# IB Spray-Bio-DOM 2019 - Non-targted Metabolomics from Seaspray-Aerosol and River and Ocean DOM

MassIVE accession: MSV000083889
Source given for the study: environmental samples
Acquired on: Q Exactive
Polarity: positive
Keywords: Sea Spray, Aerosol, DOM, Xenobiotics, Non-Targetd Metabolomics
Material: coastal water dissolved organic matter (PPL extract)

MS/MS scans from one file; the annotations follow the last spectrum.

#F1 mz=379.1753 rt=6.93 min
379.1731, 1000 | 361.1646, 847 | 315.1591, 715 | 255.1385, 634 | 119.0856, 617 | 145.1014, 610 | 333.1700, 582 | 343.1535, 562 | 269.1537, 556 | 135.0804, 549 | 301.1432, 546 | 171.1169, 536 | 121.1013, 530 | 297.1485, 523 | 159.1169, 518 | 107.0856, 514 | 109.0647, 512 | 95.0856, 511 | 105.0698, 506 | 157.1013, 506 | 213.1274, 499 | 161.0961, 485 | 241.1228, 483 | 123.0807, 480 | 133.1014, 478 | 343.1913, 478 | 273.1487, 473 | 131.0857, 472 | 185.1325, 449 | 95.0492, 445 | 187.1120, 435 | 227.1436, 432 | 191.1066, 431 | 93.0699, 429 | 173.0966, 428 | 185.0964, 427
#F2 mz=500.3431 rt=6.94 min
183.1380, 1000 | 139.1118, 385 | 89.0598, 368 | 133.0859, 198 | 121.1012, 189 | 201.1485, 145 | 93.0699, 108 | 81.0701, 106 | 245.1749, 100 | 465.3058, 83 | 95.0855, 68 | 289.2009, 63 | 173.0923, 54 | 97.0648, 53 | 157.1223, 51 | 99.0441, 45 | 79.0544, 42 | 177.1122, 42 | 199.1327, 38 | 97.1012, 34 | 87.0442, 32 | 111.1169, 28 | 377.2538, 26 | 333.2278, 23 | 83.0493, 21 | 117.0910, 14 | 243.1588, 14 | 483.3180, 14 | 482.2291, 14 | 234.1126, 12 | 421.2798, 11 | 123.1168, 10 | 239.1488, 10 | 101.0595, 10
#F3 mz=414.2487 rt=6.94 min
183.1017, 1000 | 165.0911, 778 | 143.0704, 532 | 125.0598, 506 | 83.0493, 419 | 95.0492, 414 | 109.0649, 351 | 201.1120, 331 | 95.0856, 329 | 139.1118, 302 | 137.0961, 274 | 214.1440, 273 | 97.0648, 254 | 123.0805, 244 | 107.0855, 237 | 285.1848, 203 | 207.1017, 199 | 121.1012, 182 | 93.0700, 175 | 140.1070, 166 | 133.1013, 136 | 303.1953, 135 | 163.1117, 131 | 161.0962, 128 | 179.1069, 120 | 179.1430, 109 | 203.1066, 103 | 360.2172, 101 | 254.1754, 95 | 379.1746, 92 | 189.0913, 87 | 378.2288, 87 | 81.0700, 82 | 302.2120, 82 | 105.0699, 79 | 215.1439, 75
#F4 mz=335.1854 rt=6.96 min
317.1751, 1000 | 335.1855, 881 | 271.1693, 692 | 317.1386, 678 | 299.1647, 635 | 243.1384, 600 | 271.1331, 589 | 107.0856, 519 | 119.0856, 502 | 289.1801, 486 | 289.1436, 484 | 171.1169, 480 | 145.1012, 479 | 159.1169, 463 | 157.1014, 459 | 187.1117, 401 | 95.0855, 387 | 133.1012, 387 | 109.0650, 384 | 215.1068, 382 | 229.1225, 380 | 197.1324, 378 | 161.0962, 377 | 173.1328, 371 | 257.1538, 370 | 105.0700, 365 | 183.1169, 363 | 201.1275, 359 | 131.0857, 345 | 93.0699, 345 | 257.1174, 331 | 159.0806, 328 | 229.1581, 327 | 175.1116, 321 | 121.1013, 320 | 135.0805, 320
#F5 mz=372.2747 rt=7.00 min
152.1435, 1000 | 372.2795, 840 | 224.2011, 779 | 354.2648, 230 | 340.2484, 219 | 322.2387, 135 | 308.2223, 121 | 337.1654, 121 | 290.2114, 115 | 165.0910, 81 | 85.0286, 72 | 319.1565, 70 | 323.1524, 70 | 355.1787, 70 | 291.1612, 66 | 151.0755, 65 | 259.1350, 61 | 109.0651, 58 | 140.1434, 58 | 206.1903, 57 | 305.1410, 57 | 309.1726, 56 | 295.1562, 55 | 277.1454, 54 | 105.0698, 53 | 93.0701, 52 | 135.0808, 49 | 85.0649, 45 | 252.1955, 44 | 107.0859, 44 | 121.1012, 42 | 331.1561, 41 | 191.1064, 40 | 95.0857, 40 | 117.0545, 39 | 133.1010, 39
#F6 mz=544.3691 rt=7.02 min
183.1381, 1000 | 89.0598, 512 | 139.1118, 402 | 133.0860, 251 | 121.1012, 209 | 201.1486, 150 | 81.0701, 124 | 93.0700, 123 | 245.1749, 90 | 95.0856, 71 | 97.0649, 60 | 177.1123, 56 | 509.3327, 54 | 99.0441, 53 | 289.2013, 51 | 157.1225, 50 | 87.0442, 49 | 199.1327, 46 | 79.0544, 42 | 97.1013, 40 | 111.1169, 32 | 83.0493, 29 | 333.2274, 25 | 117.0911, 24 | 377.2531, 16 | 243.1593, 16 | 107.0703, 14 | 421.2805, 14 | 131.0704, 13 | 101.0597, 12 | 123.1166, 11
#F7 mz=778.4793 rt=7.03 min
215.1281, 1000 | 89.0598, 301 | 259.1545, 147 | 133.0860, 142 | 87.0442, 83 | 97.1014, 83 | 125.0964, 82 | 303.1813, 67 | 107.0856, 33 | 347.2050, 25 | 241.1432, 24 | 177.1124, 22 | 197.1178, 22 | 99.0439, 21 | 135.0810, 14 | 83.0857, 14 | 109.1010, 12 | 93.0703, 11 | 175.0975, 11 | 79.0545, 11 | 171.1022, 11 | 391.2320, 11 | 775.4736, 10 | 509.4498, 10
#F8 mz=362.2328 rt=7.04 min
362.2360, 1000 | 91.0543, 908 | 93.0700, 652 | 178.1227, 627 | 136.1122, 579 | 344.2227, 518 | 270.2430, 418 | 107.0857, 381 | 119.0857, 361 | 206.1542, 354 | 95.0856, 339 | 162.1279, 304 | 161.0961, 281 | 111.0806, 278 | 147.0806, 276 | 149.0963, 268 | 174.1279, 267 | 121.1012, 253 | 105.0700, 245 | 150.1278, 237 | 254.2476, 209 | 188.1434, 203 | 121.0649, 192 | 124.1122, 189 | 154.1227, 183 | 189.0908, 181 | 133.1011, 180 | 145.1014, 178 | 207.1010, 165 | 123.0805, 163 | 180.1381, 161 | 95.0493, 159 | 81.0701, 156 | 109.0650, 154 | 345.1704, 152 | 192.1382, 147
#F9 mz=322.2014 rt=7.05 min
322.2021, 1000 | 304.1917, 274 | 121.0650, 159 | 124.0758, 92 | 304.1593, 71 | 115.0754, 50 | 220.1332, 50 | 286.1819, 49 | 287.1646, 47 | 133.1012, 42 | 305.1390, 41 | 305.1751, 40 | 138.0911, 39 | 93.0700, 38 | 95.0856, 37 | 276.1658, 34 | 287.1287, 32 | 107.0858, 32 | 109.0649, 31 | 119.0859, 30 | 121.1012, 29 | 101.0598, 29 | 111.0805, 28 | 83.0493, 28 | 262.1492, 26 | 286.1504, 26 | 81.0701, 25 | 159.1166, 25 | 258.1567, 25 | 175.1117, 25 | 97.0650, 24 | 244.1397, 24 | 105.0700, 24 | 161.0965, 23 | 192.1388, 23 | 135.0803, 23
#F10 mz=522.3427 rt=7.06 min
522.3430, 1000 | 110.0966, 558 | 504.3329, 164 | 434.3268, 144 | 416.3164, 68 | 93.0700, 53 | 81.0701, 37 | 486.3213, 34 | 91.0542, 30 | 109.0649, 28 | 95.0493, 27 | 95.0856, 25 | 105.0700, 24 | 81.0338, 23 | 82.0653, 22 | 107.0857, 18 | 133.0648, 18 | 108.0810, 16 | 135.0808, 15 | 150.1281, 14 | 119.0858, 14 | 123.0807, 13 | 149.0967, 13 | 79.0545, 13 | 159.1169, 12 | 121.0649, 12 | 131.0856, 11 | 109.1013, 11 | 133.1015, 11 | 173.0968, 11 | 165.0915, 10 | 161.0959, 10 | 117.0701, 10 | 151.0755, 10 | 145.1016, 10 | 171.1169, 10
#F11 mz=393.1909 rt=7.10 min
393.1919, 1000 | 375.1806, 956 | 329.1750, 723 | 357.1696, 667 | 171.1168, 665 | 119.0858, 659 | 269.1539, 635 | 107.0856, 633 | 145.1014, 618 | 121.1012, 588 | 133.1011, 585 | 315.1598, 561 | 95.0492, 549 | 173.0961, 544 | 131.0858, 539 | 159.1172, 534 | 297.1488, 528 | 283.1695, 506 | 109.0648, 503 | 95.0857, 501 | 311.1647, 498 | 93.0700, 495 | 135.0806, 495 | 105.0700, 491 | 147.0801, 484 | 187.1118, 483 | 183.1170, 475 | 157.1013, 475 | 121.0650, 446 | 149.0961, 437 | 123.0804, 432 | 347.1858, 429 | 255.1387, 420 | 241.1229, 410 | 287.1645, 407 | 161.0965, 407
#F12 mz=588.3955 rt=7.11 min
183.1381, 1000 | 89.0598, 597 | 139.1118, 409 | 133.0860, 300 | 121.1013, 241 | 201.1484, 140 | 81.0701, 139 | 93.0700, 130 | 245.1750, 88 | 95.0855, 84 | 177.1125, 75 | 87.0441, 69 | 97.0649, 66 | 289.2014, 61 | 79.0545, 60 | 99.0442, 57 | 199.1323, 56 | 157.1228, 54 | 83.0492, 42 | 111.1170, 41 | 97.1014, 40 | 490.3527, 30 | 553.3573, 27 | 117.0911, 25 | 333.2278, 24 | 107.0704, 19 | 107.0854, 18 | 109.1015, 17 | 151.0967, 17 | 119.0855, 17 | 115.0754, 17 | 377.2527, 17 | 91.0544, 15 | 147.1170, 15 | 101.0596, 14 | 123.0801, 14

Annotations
F1 (379.1753): Unassigned.
F2 (500.3431): C23H50NO10+; most likely C23H46O10 as [M+NH4]+. No structure assigned.
Annotated peaks: m/z 465.3058 C23H45O9+ (H2O + NH3 lost); m/z 245.1749 C13H25O4+; m/z 201.1485 C11H21O3+; m/z 183.1380 C11H19O2+; m/z 177.1122 C8H17O4+; m/z 157.1223 C9H17O2+; m/z 139.1118 C9H15O+; m/z 133.0859 C6H13O3+; m/z 121.1012 C9H13+; m/z 99.0441 C5H7O2+; m/z 97.0648 C6H9O+; m/z 95.0855 C7H11+; m/z 93.0699 C7H9+; m/z 89.0598 C4H9O2+; m/z 81.0701 C6H9+; m/z 79.0544 C6H7+
F3 (414.2487): Ion formula C21H36NO7+; adduct and structure open.
Annotated peaks: m/z 378.2288 C21H32NO5+ (2 H2O lost); m/z 360.2172 C21H30NO4+ (3 H2O lost); m/z 303.1953 C19H27O3+; m/z 302.2120 C19H28NO2+; m/z 285.1848 C19H25O2+; m/z 254.1754 C14H24NO3+; m/z 215.1439 C15H19O+; m/z 214.1440 C11H20NO3+; m/z 207.1017 C12H15O3+; m/z 203.1066 C13H15O2+; m/z 201.1120 C10H17O4+; m/z 189.0913 C12H13O2+; m/z 183.1017 C10H15O3+; m/z 179.1430 C12H19O+; m/z 179.1069 C11H15O2+; m/z 165.0911 C10H13O2+; m/z 163.1117 C11H15O+; m/z 161.0962 C11H13O+; m/z 143.0704 C7H11O3+; m/z 140.1070 C8H14NO+; m/z 139.1118 C9H15O+; m/z 137.0961 C9H13O+; m/z 133.1013 C10H13+; m/z 125.0598 C7H9O2+; m/z 123.0805 C8H11O+; m/z 121.1012 C9H13+; m/z 109.0649 C7H9O+; m/z 107.0855 C8H11+; m/z 105.0699 C8H9+; m/z 97.0648 C6H9O+; m/z 95.0856 C7H11+; m/z 95.0492 C6H7O+; m/z 93.0700 C7H9+; m/z 83.0493 C5H7O+; m/z 81.0700 C6H9+
F4 (335.1854): Ion formula C19H27O5+; adduct and structure open.
Annotated peaks: m/z 335.1855 precursor; m/z 317.1751 C19H25O4+ (H2O lost); m/z 299.1647 C19H23O3+ (2 H2O lost); m/z 289.1801 C18H25O3+ (CH2O2 lost); m/z 289.1436 C17H21O4+ (C2H6O lost); m/z 271.1693 C18H23O2+ (CH2O2 + H2O lost); m/z 271.1331 C17H19O3+ (C2H8O2 lost); m/z 257.1538 C17H21O2+ (C2H6O3 lost); m/z 257.1174 C16H17O3+ (C3H10O2 lost); m/z 243.1384 C16H19O2+ (C3H8O3 lost); m/z 229.1581 C16H21O+; m/z 229.1225 C15H17O2+; m/z 215.1068 C14H15O2+; m/z 201.1275 C14H17O+; m/z 197.1324 C15H17+; m/z 187.1117 C13H15O+; m/z 183.1169 C14H15+; m/z 175.1116 C12H15O+; m/z 173.1328 C13H17+; m/z 171.1169 C13H15+; m/z 161.0962 C11H13O+; m/z 159.1169 C12H15+; m/z 159.0806 C11H11O+; m/z 157.1014 C12H13+; m/z 145.1012 C11H13+; m/z 135.0805 C9H11O+; m/z 133.1012 C10H13+; m/z 131.0857 C10H11+; m/z 121.1013 C9H13+; m/z 119.0856 C9H11+; m/z 109.0650 C7H9O+; m/z 107.0856 C8H11+; m/z 105.0700 C8H9+; m/z 95.0855 C7H11+; m/z 93.0699 C7H9+
F5 (372.2747): Unknown.
F6 (544.3691): C25H54NO11+; most likely C25H50O11 as [M+NH4]+. No structure assigned.
Annotated peaks: m/z 509.3327 C25H49O10+ (H2O + NH3 lost); m/z 289.2013 C15H29O5+; m/z 245.1749 C13H25O4+; m/z 201.1486 C11H21O3+; m/z 199.1327 C11H19O3+; m/z 183.1381 C11H19O2+; m/z 177.1123 C8H17O4+; m/z 157.1225 C9H17O2+; m/z 139.1118 C9H15O+; m/z 133.0860 C6H13O3+; m/z 121.1012 C9H13+; m/z 99.0441 C5H7O2+; m/z 97.1013 C7H13+; m/z 97.0649 C6H9O+; m/z 95.0856 C7H11+; m/z 93.0700 C7H9+; m/z 89.0598 C4H9O2+; m/z 87.0442 C4H7O2+; m/z 81.0701 C6H9+; m/z 79.0544 C6H7+
F7 (778.4793): C35H72NO17+; most likely C35H68O17 as [M+NH4]+. No structure assigned.
Annotated peaks: m/z 303.1813 C15H27O6+; m/z 259.1545 C13H23O5+; m/z 215.1281 C11H19O4+; m/z 133.0860 C6H13O3+; m/z 125.0964 C8H13O+; m/z 97.1014 C7H13+; m/z 89.0598 C4H9O2+; m/z 87.0442 C4H7O2+
Chance of each structure for C35H68O17 [M+NH4]+: O=C(O)CCCCCCCC(=O)OCCOCCOCCOCCOCCOCCOCCOCCOCCOCCOCCOCCOCCO (in silico), p=0.22; something else, p=0.78
F8 (362.2328): Ion formula C21H32NO4+; adduct and structure open.
Annotated peaks: m/z 362.2360 precursor; m/z 344.2227 C21H30NO3+ (H2O lost); m/z 207.1010 C12H15O3+; m/z 206.1542 C13H20NO+; m/z 192.1382 C12H18NO+; m/z 189.0908 C12H13O2+; m/z 188.1434 C13H18N+; m/z 180.1381 C11H18NO+; m/z 178.1227 C11H16NO+; m/z 174.1279 C12H16N+; m/z 162.1279 C11H16N+; m/z 161.0961 C11H13O+; m/z 154.1227 C9H16NO+; m/z 150.1278 C10H16N+; m/z 149.0963 C10H13O+; m/z 147.0806 C10H11O+; m/z 145.1014 C11H13+; m/z 136.1122 C9H14N+; m/z 133.1011 C10H13+; m/z 124.1122 C8H14N+; m/z 123.0805 C8H11O+; m/z 121.1012 C9H13+; m/z 121.0649 C8H9O+; m/z 119.0857 C9H11+; m/z 111.0806 C7H11O+; m/z 109.0650 C7H9O+; m/z 107.0857 C8H11+; m/z 105.0700 C8H9+; m/z 95.0856 C7H11+; m/z 95.0493 C6H7O+; m/z 93.0700 C7H9+; m/z 91.0543 C7H7+; m/z 81.0701 C6H9+
F9 (322.2014): Ion formula C18H28NO4+; adduct and structure open.
Annotated peaks: m/z 322.2021 precursor; m/z 305.1751 C18H25O4+ (NH3 lost); m/z 304.1917 C18H26NO3+ (H2O lost); m/z 287.1646 C18H23O3+ (H2O + NH3 lost); m/z 220.1332 C13H18NO2+; m/z 192.1388 C12H18NO+; m/z 175.1117 C12H15O+; m/z 161.0965 C11H13O+; m/z 159.1166 C12H15+; m/z 138.0911 C8H12NO+; m/z 135.0803 C9H11O+; m/z 133.1012 C10H13+; m/z 124.0758 C7H10NO+; m/z 121.1012 C9H13+; m/z 121.0650 C8H9O+; m/z 119.0859 C9H11+; m/z 115.0754 C6H11O2+; m/z 111.0805 C7H11O+; m/z 109.0649 C7H9O+; m/z 107.0858 C8H11+; m/z 105.0700 C8H9+; m/z 101.0598 C5H9O2+; m/z 97.0650 C6H9O+; m/z 95.0856 C7H11+; m/z 93.0700 C7H9+; m/z 83.0493 C5H7O+; m/z 81.0701 C6H9+
F10 (522.3427): Ion formula C29H48NO7+; adduct and structure open.
Annotated peaks: m/z 522.3430 precursor; m/z 504.3329 C29H46NO6+ (H2O lost); m/z 486.3213 C29H44NO5+ (2 H2O lost); m/z 434.3268 C26H44NO4+ (C3H4O3 lost); m/z 416.3164 C26H42NO3+; m/z 110.0966 C7H12N+; m/z 109.0649 C7H9O+; m/z 105.0700 C8H9+; m/z 95.0856 C7H11+; m/z 95.0493 C6H7O+; m/z 93.0700 C7H9+; m/z 91.0542 C7H7+; m/z 81.0701 C6H9+; m/z 81.0338 C5H5O+
F11 (393.1909): C21H29O7+; most likely C21H28O7 as [M+H]+. No structure assigned. Likely class: Prenol lipids.
Annotated peaks: m/z 393.1919 precursor; m/z 375.1806 C21H27O6+ (H2O lost); m/z 357.1696 C21H25O5+ (2 H2O lost); m/z 347.1858 C20H27O5+ (CH2O2 lost); m/z 329.1750 C20H25O4+ (CH2O2 + H2O lost); m/z 315.1598 C19H23O4+ (C2H6O3 lost); m/z 311.1647 C20H23O3+ (CH6O4 lost); m/z 297.1488 C19H21O3+ (C2H8O4 lost); m/z 287.1645 C18H23O3+; m/z 283.1695 C19H23O2+; m/z 269.1539 C18H21O2+; m/z 255.1387 C17H19O2+; m/z 241.1229 C16H17O2+; m/z 187.1118 C13H15O+; m/z 183.1170 C14H15+; m/z 173.0961 C12H13O+; m/z 171.1168 C13H15+; m/z 161.0965 C11H13O+; m/z 159.1172 C12H15+; m/z 157.1013 C12H13+; m/z 149.0961 C10H13O+; m/z 147.0801 C10H11O+; m/z 145.1014 C11H13+; m/z 135.0806 C9H11O+; m/z 133.1011 C10H13+; m/z 131.0858 C10H11+; m/z 123.0804 C8H11O+; m/z 121.1012 C9H13+; m/z 121.0650 C8H9O+; m/z 119.0858 C9H11+; m/z 109.0648 C7H9O+; m/z 107.0856 C8H11+; m/z 105.0700 C8H9+; m/z 95.0857 C7H11+; m/z 95.0492 C6H7O+; m/z 93.0700 C7H9+
F12 (588.3955): C27H58NO12+; most likely C27H54O12 as [M+NH4]+. No structure assigned.
Annotated peaks: m/z 289.2014 C15H29O5+; m/z 245.1750 C13H25O4+; m/z 201.1484 C11H21O3+; m/z 199.1323 C11H19O3+; m/z 183.1381 C11H19O2+; m/z 177.1125 C8H17O4+; m/z 157.1228 C9H17O2+; m/z 139.1118 C9H15O+; m/z 133.0860 C6H13O3+; m/z 121.1013 C9H13+; m/z 111.1170 C8H15+; m/z 99.0442 C5H7O2+; m/z 97.1014 C7H13+; m/z 97.0649 C6H9O+; m/z 95.0855 C7H11+; m/z 93.0700 C7H9+; m/z 89.0598 C4H9O2+; m/z 87.0441 C4H7O2+; m/z 83.0492 C5H7O+; m/z 81.0701 C6H9+; m/z 79.0545 C6H7+
